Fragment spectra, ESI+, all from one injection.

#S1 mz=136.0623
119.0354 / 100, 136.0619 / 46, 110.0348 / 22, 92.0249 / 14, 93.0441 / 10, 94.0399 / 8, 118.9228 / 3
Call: The ion is C5H6N5+. Likely class: Imidazopyrimidines. Estimated probability 1.00. RT = 0.3 min.
Annotated peaks: 92.0249: C4H2N3+; 94.0399: C4H4N3+; 119.0354: C5H3N4+; 136.0619: C5H6N5+ (precursor)

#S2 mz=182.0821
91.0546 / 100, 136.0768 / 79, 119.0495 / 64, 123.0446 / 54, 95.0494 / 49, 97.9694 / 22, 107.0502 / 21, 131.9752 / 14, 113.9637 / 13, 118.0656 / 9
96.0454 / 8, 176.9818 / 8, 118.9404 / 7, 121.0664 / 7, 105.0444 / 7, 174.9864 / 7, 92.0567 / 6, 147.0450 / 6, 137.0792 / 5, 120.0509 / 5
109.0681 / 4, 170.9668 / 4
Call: Formula C9H11NO3, ion [M+H]+. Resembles Tyrosine (NC(Cc1ccc(O)cc1)C(=O)O) but not peak for peak; possibly an isomer. Belongs to Carboxylic acids and derivatives. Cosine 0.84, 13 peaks. RT = 0.4 min.
Annotated peaks: 91.0546: C7H7+; 95.0494: C6H7O+; 107.0502: C7H7O+; 118.0656: C8H8N+; 119.0495: C8H7O+; 121.0664: C8H9O+; 123.0446: C7H7O2+; 136.0768: C8H10NO+; 147.0450: C9H7O2+

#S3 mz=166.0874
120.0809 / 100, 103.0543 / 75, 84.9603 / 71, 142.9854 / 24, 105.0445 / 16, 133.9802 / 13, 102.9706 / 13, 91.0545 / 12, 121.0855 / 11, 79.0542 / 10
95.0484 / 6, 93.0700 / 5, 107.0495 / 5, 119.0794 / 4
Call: C9H11NO2, seen as [M+H]+; assigned to Phenylalanine, NC(Cc1ccccc1)C(=O)O. Likely class: Carboxylic acids and derivatives. Estimated probability 0.91. RT = 0.8 min.
Annotated peaks: 79.0542: C6H7+ (piece *c1ccccc1); 91.0545: C7H7+ benzyl/tropylium; 93.0700: C7H9+ (piece *Cc1ccccc1); 95.0484: C6H7O+; 103.0543: C8H7+; 120.0809: C8H10N+ phenylalanine immonium
Candidates for C9H11NO2 [M+H]+, with the chance of each: Phenylalanine, NC(Cc1ccccc1)C(=O)O: 91%; something else: 9%

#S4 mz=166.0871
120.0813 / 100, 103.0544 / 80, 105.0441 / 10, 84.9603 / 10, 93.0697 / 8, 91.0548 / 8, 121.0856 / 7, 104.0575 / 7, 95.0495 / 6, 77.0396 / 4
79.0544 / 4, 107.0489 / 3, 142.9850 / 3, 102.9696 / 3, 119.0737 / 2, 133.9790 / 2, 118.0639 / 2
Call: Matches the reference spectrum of Phenylalanine. Formula C9H11NO2, ion [M+H]+, structure c1ccc(CC(N)C(=O)O)cc1. Isomers are not excluded. Compound class: Carboxylic acids and derivatives. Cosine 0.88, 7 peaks. RT = 0.8 min.
Annotated peaks: 79.0544: C6H7+ (piece *c1ccccc1); 91.0548: C7H7+ benzyl/tropylium; 93.0697: C7H9+ (piece *Cc1ccccc1); 95.0495: C6H7O+; 103.0544: C8H7+; 120.0813: C8H10N+ phenylalanine immonium

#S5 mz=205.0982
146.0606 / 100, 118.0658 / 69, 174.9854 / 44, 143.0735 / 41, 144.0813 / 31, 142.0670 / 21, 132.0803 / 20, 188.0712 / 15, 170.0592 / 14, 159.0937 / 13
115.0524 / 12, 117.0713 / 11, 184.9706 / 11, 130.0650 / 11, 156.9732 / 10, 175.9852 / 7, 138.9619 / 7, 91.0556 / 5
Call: Ion C11H13N2O2+, likely [M+H]+ of C11H12N2O2; structure open. Estimated probability 0.79. RT = 2.0 min.
Annotated peaks: 91.0556: C7H7+; 117.0713: C9H9+; 118.0658: C8H8N+; 130.0650: C9H8N+; 132.0803: C9H10N+; 142.0670: C10H8N+; 144.0813: C10H10N+; 146.0606: C9H8NO+; 159.0937: C10H11N2+; 170.0592: C11H8NO+; 188.0712: C11H10NO2+
Candidates for C11H12N2O2 [M+H]+, with the chance of each: Tryptophan, NC(Cc1c[nH]c2ccccc12)C(=O)O: 21%; something else: 79%

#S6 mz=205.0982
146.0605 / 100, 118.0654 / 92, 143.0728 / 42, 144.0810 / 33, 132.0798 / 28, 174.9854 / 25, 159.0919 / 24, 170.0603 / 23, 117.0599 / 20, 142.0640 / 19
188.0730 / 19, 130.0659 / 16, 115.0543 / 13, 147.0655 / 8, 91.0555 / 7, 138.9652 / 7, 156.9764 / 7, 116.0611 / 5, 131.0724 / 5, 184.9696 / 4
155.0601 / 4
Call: Ion C11H13N2O2+, likely [M+H]+ of C11H12N2O2; structure open. Estimated probability 0.80. RT = 2.1 min.
Annotated peaks: 91.0555: C7H7+; 115.0543: C9H7+; 118.0654: C8H8N+; 130.0659: C9H8N+; 132.0798: C9H10N+; 144.0810: C10H10N+; 146.0605: C9H8NO+; 155.0601: C10H7N2+; 159.0919: C10H11N2+; 170.0603: C11H8NO+; 188.0730: C11H10NO2+
Candidates for C11H12N2O2 [M+H]+, with the chance of each: Tryptophan, NC(Cc1c[nH]c2ccccc12)C(=O)O: 22%; something else: 78%

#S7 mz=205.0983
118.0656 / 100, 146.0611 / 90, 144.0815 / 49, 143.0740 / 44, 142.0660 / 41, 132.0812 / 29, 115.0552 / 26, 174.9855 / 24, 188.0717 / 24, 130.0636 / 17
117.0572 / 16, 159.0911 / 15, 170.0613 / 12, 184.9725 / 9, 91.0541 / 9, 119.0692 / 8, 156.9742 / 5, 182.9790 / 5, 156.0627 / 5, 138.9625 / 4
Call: C11H12N2O2, seen as [M+H]+. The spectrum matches Tryptophan, NC(Cc1c[nH]c2ccccc12)C(=O)O (MSI level 2). (Indoles and derivatives). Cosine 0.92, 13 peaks. RT = 2.2 min.
Annotated peaks: 91.0541: C7H7+; 115.0552: C9H7+; 118.0656: C8H8N+ (piece *c1c[nH]c2ccccc12); 132.0812: C9H10N+ (piece *Cc1c[nH]c2ccccc12); 142.0660: C10H8N+; 144.0815: C10H10N+; 146.0611: C9H8NO+; 159.0911: C10H11N2+ tryptophan immonium; 170.0613: C11H8NO+; 188.0717: C11H10NO2+

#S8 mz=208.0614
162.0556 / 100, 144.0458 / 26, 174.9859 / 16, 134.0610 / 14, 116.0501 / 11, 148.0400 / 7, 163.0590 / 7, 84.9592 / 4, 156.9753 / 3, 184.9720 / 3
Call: Ion C10H10NO4+, likely [M+H]+ of C10H9NO4; structure open. Likely class: Indoles and derivatives. Estimated probability 0.98. RT = 2.8 min.
Annotated peaks: 116.0501: C8H6N+; 134.0610: C8H8NO+; 144.0458: C9H6NO+; 148.0400: C8H6NO2+; 162.0556: C9H8NO2+
Candidates for C10H9NO4 [M+H]+, with the chance of each: 2-(7-hydroxy-2-oxo-1,3-dihydroindol-3-yl)acetic acid, O=C(O)CC1C(=O)Nc2c(O)cccc21: 14%; 2-(6-hydroxy-2-oxo-1,3-dihydroindol-3-yl)acetic acid, O=C(O)CC1C(=O)Nc2cc(O)ccc21: 5%; 2-(5-hydroxy-2-oxo-1,3-dihydroindol-3-yl)acetic acid, O=C(O)CC1C(=O)Nc2ccc(O)cc21 (in silico): 3%; something else: 78%

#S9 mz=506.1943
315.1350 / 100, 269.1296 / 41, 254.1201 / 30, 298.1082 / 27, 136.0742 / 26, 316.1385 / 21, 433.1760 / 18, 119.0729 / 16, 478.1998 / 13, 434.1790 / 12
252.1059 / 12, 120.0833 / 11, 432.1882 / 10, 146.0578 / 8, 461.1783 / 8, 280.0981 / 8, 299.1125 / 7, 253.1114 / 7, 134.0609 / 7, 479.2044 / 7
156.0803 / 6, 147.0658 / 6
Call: Ion C27H28N3O7+, likely [M+H]+ of C27H27N3O7; structure open. Likely class: Carboxylic acids and derivatives. Estimated probability 0.92. RT = 3.1 min.
Annotated peaks: 134.0609: C8H8NO+; 147.0658: C6H11O4+; 156.0803: C11H10N+; 254.1201: C16H16NO2+; 269.1296: C16H17N2O2+; 280.0981: C17H14NO3+; 298.1082: C17H16NO4+; 315.1350: C17H19N2O4+; 433.1760: C25H25N2O5+; 478.1998: C26H28N3O6+

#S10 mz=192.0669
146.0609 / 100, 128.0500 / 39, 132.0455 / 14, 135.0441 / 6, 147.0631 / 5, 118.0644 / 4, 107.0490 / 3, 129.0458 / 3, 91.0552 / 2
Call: [M+H]+, C10H9NO3, C(C(=O)O)C1C(O)=Nc2ccccc21, (2-oxo-2,3-dihydro-1H-indol-3-yl)acetic acid [level 2] The spectrum does not separate it from 2-oxo-1,2,3,4-tetrahydroquinoline-4-carboxylic acid (O=C1CC(C(=O)O)c2ccccc2N1). (Organoheterocyclic compounds / Indoles and derivatives). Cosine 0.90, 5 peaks. RT = 3.2 min.
Annotated peaks: 91.0552: C7H7+; 118.0644: C8H8N+; 128.0500: C9H6N+; 132.0455: C8H6NO+; 146.0609: C9H8NO+

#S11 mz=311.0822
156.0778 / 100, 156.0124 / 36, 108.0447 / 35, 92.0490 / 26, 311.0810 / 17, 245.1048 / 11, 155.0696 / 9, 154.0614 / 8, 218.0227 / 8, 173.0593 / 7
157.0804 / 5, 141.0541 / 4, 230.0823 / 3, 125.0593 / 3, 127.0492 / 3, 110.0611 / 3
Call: Putatively Sulfadimethoxine (C12H14N4O4S, [M+H]+): COc1cc(NS(=O)(=O)c2ccc(N)cc2)nc(OC)n1 The isomer Sulfadoxine (COc1ncnc(NS(=O)(=O)c2ccc(N)cc2)c1OC) fits about as well. Class: Benzenoids > Benzene and substituted derivatives. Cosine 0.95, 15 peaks. RT = 4.2 min.
Annotated peaks: 92.0490: C6H6N+; 108.0447: C6H6NO+; 110.0611: C6H8NO+; 125.0593: C7H9O2+; 154.0614: C6H8N3O2+; 156.0124: C6H6NO2S+; 156.0778: C6H10N3O2+; 218.0227: C6H8N3O4S+; 245.1048: C12H13N4O2+; 311.0810: C12H15N4O4S+ (precursor)

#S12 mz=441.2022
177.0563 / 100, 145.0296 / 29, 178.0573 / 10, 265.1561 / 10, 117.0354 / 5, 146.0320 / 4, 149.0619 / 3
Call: C24H28N2O6, seen as [M+H]+. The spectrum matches Diferuloyl putrescine, COc1cc(C=CC(=O)NCCCCNC(=O)C=Cc2ccc(O)c(OC)c2)ccc1O (MSI level 2). (Phenols). RT = 4.3 min.
Annotated peaks: 117.0354: C8H5O+; 145.0296: C9H5O2+; 177.0563: C10H9O3+ feruloyl acylium; 265.1561: C14H21N2O3+ (piece *NCCCCNC(=O)C=Cc1ccc(O)c(OC)c1)

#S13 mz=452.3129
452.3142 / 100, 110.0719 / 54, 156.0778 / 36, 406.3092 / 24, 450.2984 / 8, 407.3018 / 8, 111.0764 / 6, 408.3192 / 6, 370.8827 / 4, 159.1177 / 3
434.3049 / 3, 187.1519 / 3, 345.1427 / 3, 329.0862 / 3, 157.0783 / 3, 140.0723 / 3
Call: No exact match. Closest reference: FA 18:2 amide of histidine ([M+H]+ 418.3064), shifted by +34.0055 (+H2O2). So [M+H]+ of C24H41N3O5. Likely change: two hydroxyls across a double bond. Treat the relationship as a lead only. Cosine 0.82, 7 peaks. RT = 4.6 min.
Annotated peaks: 110.0719: C5H8N3+; 156.0778: C6H10N3O2+; 406.3092: C23H40N3O3+; 434.3049: C24H40N3O4+; 452.3142: C24H42N3O5+ (precursor)

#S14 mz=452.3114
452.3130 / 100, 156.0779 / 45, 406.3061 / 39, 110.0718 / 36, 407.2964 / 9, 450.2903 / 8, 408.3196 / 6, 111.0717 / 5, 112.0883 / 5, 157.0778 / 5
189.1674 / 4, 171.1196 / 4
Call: Ion C24H42N3O5+, likely [M+H]+ of C24H41N3O5; structure open. Likely class: Carboxylic acids and derivatives. Estimated probability 0.93. RT = 4.6 min.
Annotated peaks: 110.0718: C5H8N3+; 112.0883: C5H10N3+; 156.0779: C6H10N3O2+; 157.0778: C10H9N2+; 406.3061: C23H40N3O3+; 452.3130: C24H42N3O5+ (precursor)
Candidates for C24H41N3O5 [M+H]+, with the chance of each: O=C(O)CCCCCCCCCCCCCCCCC(=O)NC(Cc1cnc[nH]1)C(=O)O (in silico): 12%; O=C(CCCCCCCC1OC1CCCCCCCCO)NC(Cc1cnc[nH]1)C(=O)O (in silico): 4%; something else: 84%

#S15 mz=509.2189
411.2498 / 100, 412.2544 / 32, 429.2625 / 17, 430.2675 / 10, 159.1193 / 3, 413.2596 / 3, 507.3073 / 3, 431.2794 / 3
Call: Ion C24H38NaO8S+, likely [M+Na]+ of C24H38O8S; structure open. Likely class: Steroids and steroid derivatives. Estimated probability 0.99. RT = 4.8 min.
Annotated peaks: 411.2498: C24H36NaO4+; 429.2625: C24H38NaO5+
Candidates for C24H38O8S [M+Na]+, with the chance of each: CC(CCC(=O)O)C1CCC2C3C(O)CC4CC(OS(=O)(=O)O)CCC4(C)C3CC(=O)C12C (in silico): 13%; CC(CCC(=O)O)C1CCC2C3C(OS(=O)(=O)O)CC4CC(=O)CCC4(C)C3CC(O)C12C: 13%; CC(CCC(=O)O)C1CCC2C3C(=O)CC4CC(O)CCC4(C)C3CC(OS(=O)(=O)O)C12C (in silico): 3%; something else: 71%

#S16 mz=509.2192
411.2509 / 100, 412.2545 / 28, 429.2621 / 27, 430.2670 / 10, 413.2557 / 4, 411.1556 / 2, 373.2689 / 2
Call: Ion C24H38NaO8S+, likely [M+Na]+ of C24H38O8S; structure open. Likely class: Steroids and steroid derivatives. Estimated probability 0.99. RT = 4.8 min.
Annotated peaks: 411.2509: C24H36NaO4+; 429.2621: C24H38NaO5+
Candidates for C24H38O8S [M+Na]+, with the chance of each: CC(CCC(=O)O)C1CCC2C3C(O)CC4CC(OS(=O)(=O)O)CCC4(C)C3CC(=O)C12C (in silico): 13%; CC(CCC(=O)O)C1CCC2C3C(OS(=O)(=O)O)CC4CC(=O)CCC4(C)C3CC(O)C12C: 13%; CC(CCC(=O)O)C1CCC2C3C(=O)CC4CC(O)CCC4(C)C3CC(OS(=O)(=O)O)C12C (in silico): 3%; something else: 71%

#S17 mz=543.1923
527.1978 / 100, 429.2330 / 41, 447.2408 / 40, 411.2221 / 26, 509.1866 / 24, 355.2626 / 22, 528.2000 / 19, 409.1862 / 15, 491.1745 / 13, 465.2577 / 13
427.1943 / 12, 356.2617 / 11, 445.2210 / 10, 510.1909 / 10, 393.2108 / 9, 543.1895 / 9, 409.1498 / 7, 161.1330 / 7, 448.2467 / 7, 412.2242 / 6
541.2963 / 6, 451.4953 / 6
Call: No annotation. RT = 4.9 min

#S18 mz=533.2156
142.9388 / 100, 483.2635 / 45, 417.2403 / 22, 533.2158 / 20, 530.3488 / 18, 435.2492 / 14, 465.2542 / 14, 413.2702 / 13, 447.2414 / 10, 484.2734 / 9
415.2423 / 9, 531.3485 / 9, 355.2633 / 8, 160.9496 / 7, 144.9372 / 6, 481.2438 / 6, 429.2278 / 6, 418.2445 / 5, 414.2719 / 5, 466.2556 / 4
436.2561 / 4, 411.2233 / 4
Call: Unknown. RT = 4.9 min

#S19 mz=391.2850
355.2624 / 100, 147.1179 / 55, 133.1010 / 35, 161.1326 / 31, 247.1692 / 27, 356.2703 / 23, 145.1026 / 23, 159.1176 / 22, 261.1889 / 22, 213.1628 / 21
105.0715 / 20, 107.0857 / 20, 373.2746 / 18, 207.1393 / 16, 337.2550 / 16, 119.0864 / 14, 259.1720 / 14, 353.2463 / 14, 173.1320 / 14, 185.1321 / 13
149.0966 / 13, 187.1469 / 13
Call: Ion C24H39O4+, likely [M+H]+ of C24H38O4; structure open. Likely class: Steroids and steroid derivatives. Estimated probability 0.77. RT = 5.0 min.
Annotated peaks: 105.0715: C8H9+; 107.0857: C8H11+; 119.0864: C9H11+; 133.1010: C10H13+; 145.1026: C11H13+; 147.1179: C11H15+; 149.0966: C10H13O+; 159.1176: C12H15+; 161.1326: C12H17+; 173.1320: C13H17+; 185.1321: C14H17+; 207.1393: C13H19O2+; 213.1628: C16H21+; 247.1692: C16H23O2+; 259.1720: C17H23O2+; 337.2550: C24H33O+; 355.2624: C24H35O2+; 373.2746: C24H37O3+
Candidates, with the chance of each: CC(CCC(=O)O)C1CCC2C3CC(=O)C4CC(O)CCC4(C)C3CCC12C as [M+H]+: 16%; 3beta,7beta-Dihydroxychol-5-en-24-oic Acid, CC(CCC(=O)O)C1CCC2C3C(O)C=C4CC(O)CCC4(C)C3CCC12C as [M+H]+: 6%; Muricholic acid, CC(CCC(=O)O)C1CCC2C3C(O)C(O)C4CC(O)CCC4(C)C3CCC12C as [M+H-H2O]+: 4%; 12alpha-hydroxy-3-oxo-5beta-cholan-24-oate, CC(CCC(=O)O)C1CCC2C3CCC4CC(=O)CCC4(C)C3CC(O)C12C as [M+H]+: 4%; something else: 70%

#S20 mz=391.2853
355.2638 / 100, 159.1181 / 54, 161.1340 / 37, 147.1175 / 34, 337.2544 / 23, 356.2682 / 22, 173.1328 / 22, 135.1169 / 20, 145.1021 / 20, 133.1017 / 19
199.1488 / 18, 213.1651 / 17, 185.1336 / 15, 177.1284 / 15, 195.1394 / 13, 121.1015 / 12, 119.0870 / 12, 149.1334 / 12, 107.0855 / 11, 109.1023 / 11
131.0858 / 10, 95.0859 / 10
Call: Ion C24H39O4+, likely [M+H]+ of C24H38O4; structure open. Likely class: Steroids and steroid derivatives. Estimated probability 0.81. RT = 5.0 min.
Annotated peaks: 95.0859: C7H11+; 107.0855: C8H11+; 109.1023: C8H13+; 119.0870: C9H11+; 121.1015: C9H13+; 131.0858: C10H11+; 133.1017: C10H13+; 135.1169: C10H15+; 145.1021: C11H13+; 147.1175: C11H15+; 149.1334: C11H17+; 159.1181: C12H15+; 161.1340: C12H17+; 173.1328: C13H17+; 177.1284: C12H17O+; 185.1336: C14H17+; 195.1394: C12H19O2+; 199.1488: C15H19+; 213.1651: C16H21+; 337.2544: C24H33O+; 355.2638: C24H35O2+
Candidates, with the chance of each: CC(CCC(=O)O)C1CCC2C3CC(=O)C4CC(O)CCC4(C)C3CCC12C as [M+H]+: 16%; 3beta,7beta-Dihydroxychol-5-en-24-oic Acid, CC(CCC(=O)O)C1CCC2C3C(O)C=C4CC(O)CCC4(C)C3CCC12C as [M+H]+: 6%; Muricholic acid, CC(CCC(=O)O)C1CCC2C3C(O)C(O)C4CC(O)CCC4(C)C3CCC12C as [M+H-H2O]+: 4%; 12alpha-hydroxy-3-oxo-5beta-cholan-24-oate, CC(CCC(=O)O)C1CCC2C3CCC4CC(=O)CCC4(C)C3CC(O)C12C as [M+H]+: 4%; something else: 70%

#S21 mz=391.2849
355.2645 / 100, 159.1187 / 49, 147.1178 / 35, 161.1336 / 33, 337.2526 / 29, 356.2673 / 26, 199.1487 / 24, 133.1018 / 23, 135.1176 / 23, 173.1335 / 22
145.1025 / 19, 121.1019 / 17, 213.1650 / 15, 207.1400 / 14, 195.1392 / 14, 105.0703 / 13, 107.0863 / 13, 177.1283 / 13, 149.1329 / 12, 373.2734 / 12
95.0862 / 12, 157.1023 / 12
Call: Ion C24H39O4+, likely [M+H]+ of C24H38O4; structure open. Likely class: Steroids and steroid derivatives. Estimated probability 0.81. RT = 5.1 min.
Annotated peaks: 95.0862: C7H11+; 105.0703: C8H9+; 107.0863: C8H11+; 121.1019: C9H13+; 133.1018: C10H13+; 135.1176: C10H15+; 145.1025: C11H13+; 147.1178: C11H15+; 149.1329: C11H17+; 157.1023: C12H13+; 159.1187: C12H15+; 161.1336: C12H17+; 173.1335: C13H17+; 177.1283: C12H17O+; 195.1392: C12H19O2+; 199.1487: C15H19+; 207.1400: C13H19O2+; 213.1650: C16H21+; 337.2526: C24H33O+; 355.2645: C24H35O2+; 373.2734: C24H37O3+
Candidates, with the chance of each: CC(CCC(=O)O)C1CCC2C3CC(=O)C4CC(O)CCC4(C)C3CCC12C as [M+H]+: 16%; 3beta,7beta-Dihydroxychol-5-en-24-oic Acid, CC(CCC(=O)O)C1CCC2C3C(O)C=C4CC(O)CCC4(C)C3CCC12C as [M+H]+: 6%; Muricholic acid, CC(CCC(=O)O)C1CCC2C3C(O)C(O)C4CC(O)CCC4(C)C3CCC12C as [M+H-H2O]+: 4%; 12alpha-hydroxy-3-oxo-5beta-cholan-24-oate, CC(CCC(=O)O)C1CCC2C3CCC4CC(=O)CCC4(C)C3CC(O)C12C as [M+H]+: 4%; something else: 70%

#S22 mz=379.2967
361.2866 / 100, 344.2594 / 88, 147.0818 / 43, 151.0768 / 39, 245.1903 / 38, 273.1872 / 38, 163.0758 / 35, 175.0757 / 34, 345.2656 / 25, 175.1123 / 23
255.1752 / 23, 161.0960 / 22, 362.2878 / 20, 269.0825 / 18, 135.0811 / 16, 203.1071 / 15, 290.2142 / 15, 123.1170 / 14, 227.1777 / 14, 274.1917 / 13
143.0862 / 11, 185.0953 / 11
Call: Ion C22H39N2O3+, likely [M+H]+ of C22H38N2O3; structure open. Estimated probability 0.77. RT = 5.1 min.
Annotated peaks: 123.1170: C9H15+; 135.0811: C9H11O+; 143.0862: C11H11+; 147.0818: C10H11O+; 151.0768: C9H11O2+; 161.0960: C11H13O+; 163.0758: C10H11O2+; 175.0757: C11H11O2+; 175.1123: C12H15O+; 185.0953: C13H13O+; 203.1071: C13H15O2+; 227.1777: C12H23N2O2+; 245.1903: C17H25O+; 290.2142: C18H28NO2+; 344.2594: C22H34NO2+; 361.2866: C22H37N2O2+

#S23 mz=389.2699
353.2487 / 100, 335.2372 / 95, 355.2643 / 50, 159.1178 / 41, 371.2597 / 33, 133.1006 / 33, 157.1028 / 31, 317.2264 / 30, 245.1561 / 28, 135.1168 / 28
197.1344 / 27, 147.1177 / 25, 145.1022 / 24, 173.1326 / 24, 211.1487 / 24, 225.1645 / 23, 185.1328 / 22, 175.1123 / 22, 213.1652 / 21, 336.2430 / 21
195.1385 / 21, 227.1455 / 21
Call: The ion is C24H37O4+. Likely class: Steroids and steroid derivatives. Estimated probability 1.00. RT = 5.2 min.
Annotated peaks: 133.1006: C10H13+; 135.1168: C10H15+; 145.1022: C11H13+; 147.1177: C11H15+; 157.1028: C12H13+; 159.1178: C12H15+; 173.1326: C13H17+; 175.1123: C12H15O+; 185.1328: C14H17+; 195.1385: C12H19O2+; 197.1344: C15H17+; 211.1487: C16H19+; 213.1652: C16H21+; 225.1645: C17H21+; 227.1455: C16H19O+; 245.1561: C16H21O2+; 317.2264: C24H29+; 335.2372: C24H31O+; 353.2487: C24H33O2+; 371.2597: C24H35O3+

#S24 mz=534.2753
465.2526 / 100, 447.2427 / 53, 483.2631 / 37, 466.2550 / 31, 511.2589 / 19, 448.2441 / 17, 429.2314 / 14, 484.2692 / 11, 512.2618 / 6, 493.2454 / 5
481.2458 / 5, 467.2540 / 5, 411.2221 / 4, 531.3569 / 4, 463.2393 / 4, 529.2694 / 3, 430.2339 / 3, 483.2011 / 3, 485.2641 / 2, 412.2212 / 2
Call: No annotation. RT = 5.3 min

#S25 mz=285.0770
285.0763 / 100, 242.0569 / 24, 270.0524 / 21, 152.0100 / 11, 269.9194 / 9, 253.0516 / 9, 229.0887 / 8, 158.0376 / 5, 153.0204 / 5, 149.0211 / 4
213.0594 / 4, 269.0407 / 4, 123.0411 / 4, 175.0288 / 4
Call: biochanin A, C16H12O5, [M+H]+, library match (level 2). SMILES c1cc(OC)ccc1-c1coc2cc(O)cc(O)c2c1=O. (Phenylpropanoids and polyketides / Isoflavonoids). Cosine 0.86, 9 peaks. RT = 5.6 min.
Annotated peaks: 229.0887: C14H13O3+; 253.0516: C15H9O4+; 285.0763: C16H13O5+ (precursor)

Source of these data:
Organism: Mus musculus
Instrument: maXis
Preparation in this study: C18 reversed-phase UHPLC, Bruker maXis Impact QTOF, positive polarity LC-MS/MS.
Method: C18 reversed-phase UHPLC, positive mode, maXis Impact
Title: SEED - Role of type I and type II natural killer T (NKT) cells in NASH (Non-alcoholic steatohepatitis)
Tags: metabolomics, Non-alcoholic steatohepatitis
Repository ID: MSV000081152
